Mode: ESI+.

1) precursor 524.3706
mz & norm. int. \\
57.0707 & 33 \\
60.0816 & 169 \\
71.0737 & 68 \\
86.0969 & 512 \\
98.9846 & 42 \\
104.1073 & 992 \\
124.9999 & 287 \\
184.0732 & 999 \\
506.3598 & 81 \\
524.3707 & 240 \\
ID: Assigned ions: 184.0732 C5H15NO4P+, 104.1073 C5H14NO+, 86.0969 C5H12N+. Lipid: LPC 18:0 (C26H54NO7P, [M+H]+). Energy setting: 27.5.

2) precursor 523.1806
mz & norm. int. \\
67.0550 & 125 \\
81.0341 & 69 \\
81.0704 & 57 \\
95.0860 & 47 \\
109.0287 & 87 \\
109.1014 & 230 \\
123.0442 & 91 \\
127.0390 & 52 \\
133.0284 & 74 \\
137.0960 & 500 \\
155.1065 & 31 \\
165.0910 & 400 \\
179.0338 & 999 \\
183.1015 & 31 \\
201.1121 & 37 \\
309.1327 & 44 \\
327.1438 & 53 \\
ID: Main product ions: 179.0338 C9H7O4+, 165.0910 C10H13O2+, 137.0960 C9H13O+, 109.1014 C8H13+. Ion formula C25H31O12+; adduct and structure open. Energy setting: 27.5.

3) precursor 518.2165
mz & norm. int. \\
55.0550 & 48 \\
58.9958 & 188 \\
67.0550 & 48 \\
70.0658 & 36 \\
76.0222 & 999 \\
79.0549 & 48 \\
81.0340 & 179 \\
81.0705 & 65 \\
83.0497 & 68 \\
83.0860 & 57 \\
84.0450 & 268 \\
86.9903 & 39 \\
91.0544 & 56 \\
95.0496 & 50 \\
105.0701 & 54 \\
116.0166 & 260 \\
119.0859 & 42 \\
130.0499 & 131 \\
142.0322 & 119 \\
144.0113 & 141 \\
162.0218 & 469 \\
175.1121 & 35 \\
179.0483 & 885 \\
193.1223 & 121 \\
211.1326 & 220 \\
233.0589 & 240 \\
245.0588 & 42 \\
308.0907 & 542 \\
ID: Assigned ions: 308.0907 C10H18N3O6S+, 179.0483 C5H11N2O3S+, 162.0218 C5H8NO3S+, 116.0166 C4H6NOS+, 84.0450 C4H6NO+, 76.0222 C2H6NS+. Ion C22H36N3O9S+, likely [M+H]+ of C22H35N3O9S; structure open. Likely class: Carboxylic acids and derivatives. Energy setting: 27.5.

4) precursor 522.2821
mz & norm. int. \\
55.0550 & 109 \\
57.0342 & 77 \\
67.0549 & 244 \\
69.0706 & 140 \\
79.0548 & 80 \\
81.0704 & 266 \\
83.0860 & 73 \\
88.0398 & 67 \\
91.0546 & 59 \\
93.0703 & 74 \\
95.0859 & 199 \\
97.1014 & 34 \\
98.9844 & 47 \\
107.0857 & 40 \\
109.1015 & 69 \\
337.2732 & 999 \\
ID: Fragment formulas: 337.2732 C21H37O3+, 81.0704 C6H9+, 67.0549 C5H7+. Ion formula C24H45NO9P+; adduct and structure open. Likely class: Glycerophospholipids. Energy setting: 27.5.

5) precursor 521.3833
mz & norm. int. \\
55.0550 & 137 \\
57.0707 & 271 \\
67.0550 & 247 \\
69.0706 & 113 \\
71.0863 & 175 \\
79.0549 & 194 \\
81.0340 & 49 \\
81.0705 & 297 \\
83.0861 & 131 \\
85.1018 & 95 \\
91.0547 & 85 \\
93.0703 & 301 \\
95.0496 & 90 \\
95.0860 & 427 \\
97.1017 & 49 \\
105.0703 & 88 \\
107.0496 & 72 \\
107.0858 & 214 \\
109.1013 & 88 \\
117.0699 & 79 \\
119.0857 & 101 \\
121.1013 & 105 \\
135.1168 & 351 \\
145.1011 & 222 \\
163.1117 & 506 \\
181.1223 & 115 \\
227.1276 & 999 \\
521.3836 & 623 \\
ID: Assigned ions: 227.1276 C12H19O4+, 163.1117 C11H15O+. Tentative composition C31H53O6+. Energy setting: 27.5.

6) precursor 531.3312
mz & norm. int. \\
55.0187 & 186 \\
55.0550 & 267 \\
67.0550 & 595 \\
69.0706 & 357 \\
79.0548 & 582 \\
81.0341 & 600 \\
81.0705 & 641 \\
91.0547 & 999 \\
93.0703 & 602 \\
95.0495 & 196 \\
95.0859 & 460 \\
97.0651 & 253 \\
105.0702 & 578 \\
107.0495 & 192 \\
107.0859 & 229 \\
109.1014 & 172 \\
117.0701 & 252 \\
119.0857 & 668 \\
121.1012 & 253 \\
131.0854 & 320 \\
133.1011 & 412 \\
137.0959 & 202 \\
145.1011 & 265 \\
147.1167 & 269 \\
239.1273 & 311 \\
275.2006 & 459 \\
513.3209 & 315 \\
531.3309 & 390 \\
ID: Fragment formulas: 119.0857 C9H11+, 91.0547 C7H7+. Tentative composition C31H47O7+. Energy setting: 27.5.

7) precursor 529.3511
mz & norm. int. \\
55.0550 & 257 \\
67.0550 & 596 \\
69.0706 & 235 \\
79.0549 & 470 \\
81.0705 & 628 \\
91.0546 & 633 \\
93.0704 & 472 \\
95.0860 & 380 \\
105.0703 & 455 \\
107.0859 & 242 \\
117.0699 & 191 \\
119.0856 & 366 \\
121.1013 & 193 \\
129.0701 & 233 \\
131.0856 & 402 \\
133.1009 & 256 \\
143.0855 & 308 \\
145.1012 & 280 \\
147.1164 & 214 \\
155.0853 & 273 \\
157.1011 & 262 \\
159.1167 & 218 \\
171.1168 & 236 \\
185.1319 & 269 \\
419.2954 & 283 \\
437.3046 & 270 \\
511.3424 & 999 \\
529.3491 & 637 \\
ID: No confident match or formula. Energy setting: 27.5.

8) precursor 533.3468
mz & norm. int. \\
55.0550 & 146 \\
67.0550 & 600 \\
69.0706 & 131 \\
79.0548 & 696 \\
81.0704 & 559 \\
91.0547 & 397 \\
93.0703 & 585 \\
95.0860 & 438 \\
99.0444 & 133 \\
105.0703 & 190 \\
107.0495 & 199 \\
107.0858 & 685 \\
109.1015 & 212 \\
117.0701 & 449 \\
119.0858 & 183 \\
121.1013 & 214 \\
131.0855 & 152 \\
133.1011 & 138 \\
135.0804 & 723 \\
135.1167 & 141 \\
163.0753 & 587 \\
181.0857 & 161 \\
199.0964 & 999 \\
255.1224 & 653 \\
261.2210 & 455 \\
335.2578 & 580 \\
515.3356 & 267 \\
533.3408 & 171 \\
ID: Main product ions: 199.0964 C10H15O4+, 135.0804 C9H11O+. Ion formula C31H49O7+; adduct and structure open. Energy setting: 27.5.

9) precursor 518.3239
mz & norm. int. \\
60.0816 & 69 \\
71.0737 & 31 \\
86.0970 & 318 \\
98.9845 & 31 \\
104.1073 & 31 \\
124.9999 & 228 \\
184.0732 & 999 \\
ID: Assigned ions: 184.0732 C5H15NO4P+, 124.9999 C2H6O4P+, 86.0970 C5H12N+, 60.0816 C3H10N+. [M+H]+ of LPC 18:3, C26H48NO7P (rule-based lipid annotation). Energy setting: 27.5.

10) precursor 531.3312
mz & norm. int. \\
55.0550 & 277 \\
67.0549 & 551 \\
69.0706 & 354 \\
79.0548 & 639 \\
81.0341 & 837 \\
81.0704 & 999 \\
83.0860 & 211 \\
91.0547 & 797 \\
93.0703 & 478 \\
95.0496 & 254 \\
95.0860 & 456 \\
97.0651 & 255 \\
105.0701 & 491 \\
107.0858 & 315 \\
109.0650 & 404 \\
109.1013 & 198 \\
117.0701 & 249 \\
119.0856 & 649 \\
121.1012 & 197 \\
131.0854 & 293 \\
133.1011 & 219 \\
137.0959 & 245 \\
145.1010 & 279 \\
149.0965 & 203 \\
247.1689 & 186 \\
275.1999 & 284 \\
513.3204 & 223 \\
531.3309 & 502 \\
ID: Main product ions: 91.0547 C7H7+, 81.0704 C6H9+, 81.0341 C5H5O+. Tentative composition C31H47O7+. Energy setting: 27.5.

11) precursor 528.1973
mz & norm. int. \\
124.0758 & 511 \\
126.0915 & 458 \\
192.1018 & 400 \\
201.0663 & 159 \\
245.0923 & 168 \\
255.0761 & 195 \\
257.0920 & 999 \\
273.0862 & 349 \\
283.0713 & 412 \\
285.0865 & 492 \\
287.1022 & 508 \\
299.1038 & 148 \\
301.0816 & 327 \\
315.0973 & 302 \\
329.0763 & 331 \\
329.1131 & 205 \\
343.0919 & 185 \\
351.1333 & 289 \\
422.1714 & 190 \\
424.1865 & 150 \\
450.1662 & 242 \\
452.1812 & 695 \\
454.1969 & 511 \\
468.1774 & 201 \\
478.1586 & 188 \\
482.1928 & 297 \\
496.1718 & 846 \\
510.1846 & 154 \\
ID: Fragment formulas: 496.1718 C25H26N3O8+, 454.1969 C24H28N3O6+, 452.1812 C24H26N3O6+, 287.1022 C15H15N2O4+, 257.0920 C14H13N2O3+, 124.0758 C7H10NO+. Ion C26H30N3O9+, likely [M+H]+ of C26H29N3O9; structure open. Energy setting: 27.5.

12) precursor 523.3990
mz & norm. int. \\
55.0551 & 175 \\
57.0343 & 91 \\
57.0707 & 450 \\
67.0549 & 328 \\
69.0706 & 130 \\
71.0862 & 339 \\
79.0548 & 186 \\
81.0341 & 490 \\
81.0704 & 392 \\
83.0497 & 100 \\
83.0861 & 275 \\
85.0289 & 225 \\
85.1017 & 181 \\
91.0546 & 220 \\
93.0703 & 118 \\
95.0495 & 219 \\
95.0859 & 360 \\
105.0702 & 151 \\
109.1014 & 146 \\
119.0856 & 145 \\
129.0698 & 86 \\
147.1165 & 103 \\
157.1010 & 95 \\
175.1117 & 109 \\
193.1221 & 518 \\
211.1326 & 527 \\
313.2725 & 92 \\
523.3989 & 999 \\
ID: Main product ions: 211.1326 C12H19O3+, 193.1221 C12H17O2+. Tentative composition C31H55O6+. Energy setting: 27.5.

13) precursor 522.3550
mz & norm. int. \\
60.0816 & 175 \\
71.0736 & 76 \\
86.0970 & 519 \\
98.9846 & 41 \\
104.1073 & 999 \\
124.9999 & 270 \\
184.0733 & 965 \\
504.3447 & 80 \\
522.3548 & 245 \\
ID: Main product ions: 184.0733 C5H15NO4P+, 104.1073 C5H14NO+. LPC 18:1, C26H52NO7P, [M+H]+; lysophosphatidylcholine by its class-specific fragments. The chain is known only by its carbons and double bonds. Energy setting: 27.5.

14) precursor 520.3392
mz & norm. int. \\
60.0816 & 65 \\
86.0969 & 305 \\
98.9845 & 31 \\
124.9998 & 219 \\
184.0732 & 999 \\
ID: Fragment formulas: 184.0732 C5H15NO4P+, 124.9998 C2H6O4P+, 86.0969 C5H12N+. Level 3: LPC 18:2 | C26H50NO7P | [M+H]+. Energy setting: 27.5.

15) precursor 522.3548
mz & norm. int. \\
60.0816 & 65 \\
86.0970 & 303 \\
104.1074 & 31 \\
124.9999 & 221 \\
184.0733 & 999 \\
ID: Fragment formulas: 184.0733 C5H15NO4P+, 124.9999 C2H6O4P+, 86.0970 C5H12N+, 60.0816 C3H10N+. Level 3: LPC 18:1 | C26H52NO7P | [M+H]+. The chain is known only by its carbons and double bonds. Energy setting: 27.5.

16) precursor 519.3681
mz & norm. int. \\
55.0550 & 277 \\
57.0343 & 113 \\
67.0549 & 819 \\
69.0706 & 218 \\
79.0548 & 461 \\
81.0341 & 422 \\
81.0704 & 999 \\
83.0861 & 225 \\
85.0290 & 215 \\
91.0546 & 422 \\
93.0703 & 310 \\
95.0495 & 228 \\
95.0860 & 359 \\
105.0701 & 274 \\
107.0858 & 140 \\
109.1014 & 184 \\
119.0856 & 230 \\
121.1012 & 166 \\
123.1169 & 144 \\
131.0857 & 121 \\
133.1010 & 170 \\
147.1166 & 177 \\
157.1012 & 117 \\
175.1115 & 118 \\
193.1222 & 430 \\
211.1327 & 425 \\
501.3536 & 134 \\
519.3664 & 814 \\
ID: Fragments: 81.0704 C6H9+, 67.0549 C5H7+. Ion formula C31H51O6+; adduct and structure open. Energy setting: 27.5.

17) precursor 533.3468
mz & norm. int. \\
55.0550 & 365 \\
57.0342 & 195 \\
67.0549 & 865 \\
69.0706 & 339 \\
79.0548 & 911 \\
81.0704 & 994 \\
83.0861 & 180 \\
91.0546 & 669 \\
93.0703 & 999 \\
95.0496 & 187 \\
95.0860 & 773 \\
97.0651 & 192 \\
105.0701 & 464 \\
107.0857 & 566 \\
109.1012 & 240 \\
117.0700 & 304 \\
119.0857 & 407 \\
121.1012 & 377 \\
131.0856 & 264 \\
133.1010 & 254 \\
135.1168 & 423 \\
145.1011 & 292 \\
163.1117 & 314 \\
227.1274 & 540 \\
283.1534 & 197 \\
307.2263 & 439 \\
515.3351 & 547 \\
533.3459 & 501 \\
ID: Assigned ions: 93.0703 C7H9+, 81.0704 C6H9+, 79.0548 C6H7+. Tentative composition C31H49O7+. Energy setting: 27.5.

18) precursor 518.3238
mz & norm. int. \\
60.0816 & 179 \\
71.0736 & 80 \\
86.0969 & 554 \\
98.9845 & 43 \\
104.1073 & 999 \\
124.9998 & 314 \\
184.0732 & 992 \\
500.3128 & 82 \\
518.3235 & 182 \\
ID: Fragment formulas: 184.0732 C5H15NO4P+, 104.1073 C5H14NO+, 86.0969 C5H12N+. LPC 18:3, C26H48NO7P, [M+H]+; lysophosphatidylcholine by its class-specific fragments. Double-bond position and branching are not determined. Energy setting: 27.5.

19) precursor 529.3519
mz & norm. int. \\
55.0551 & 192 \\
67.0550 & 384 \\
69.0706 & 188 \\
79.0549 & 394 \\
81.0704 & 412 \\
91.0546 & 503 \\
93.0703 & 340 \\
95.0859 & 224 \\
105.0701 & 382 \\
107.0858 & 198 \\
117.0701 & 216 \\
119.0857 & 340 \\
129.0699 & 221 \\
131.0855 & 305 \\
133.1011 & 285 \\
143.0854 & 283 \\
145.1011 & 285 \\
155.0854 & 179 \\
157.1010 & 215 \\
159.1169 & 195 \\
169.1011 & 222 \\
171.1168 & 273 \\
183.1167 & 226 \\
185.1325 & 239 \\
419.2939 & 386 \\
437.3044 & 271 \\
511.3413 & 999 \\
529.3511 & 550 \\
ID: Fragment formulas: 511.3413 C32H47O5+, 419.2939 C29H39O2+, 91.0546 C7H7+, 81.0704 C6H9+, 79.0549 C6H7+, 67.0550 C5H7+. Ion formula C32H49O6+; adduct and structure open. Energy setting: 27.5.

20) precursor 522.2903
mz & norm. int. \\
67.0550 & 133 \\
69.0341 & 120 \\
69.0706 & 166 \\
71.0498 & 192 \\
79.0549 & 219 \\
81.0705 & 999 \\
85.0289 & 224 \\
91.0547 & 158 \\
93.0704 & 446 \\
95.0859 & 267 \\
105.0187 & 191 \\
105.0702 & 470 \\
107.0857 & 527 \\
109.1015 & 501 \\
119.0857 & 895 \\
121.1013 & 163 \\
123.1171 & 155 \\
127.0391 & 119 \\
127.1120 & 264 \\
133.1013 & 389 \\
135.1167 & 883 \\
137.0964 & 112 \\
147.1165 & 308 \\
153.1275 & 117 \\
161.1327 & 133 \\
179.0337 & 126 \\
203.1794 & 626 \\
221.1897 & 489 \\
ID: Fragment formulas: 135.1167 C10H15+, 119.0857 C9H11+, 81.0705 C6H9+. Ion C24H44NO11+, likely [M+NH4]+ of C24H40O11; structure open. Energy setting: 27.5.

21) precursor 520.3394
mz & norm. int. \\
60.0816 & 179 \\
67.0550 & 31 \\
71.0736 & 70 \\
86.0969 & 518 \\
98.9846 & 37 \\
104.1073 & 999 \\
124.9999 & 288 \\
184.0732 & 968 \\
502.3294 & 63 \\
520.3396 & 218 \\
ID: Fragments: 502.3294 C26H49NO6P+, 184.0732 C5H15NO4P+, 124.9999 C2H6O4P+, 104.1073 C5H14NO+, 86.0969 C5H12N+, 60.0816 C3H10N+. Fragments are those of a lysophosphatidylcholine. Mass fits LPC 18:2, C26H50NO7P, as [M+H]+. Energy setting: 27.5.

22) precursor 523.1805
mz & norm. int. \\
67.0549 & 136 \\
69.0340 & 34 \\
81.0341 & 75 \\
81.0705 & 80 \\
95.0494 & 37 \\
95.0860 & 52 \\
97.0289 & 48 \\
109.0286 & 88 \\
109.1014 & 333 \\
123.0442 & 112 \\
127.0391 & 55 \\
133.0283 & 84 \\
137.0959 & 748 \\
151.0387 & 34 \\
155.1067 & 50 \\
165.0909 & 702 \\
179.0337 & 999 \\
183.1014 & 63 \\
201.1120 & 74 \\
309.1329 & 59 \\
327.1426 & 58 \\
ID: Ion formula C25H31O12+; adduct and structure open. Energy setting: 27.5.

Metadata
Organism listed for the study: Oenanthe javanica
Mass spectrometer: Q Exactive
Study: Reference metabolome of Oenanthe javanica, several tissues, redundant spectra removed
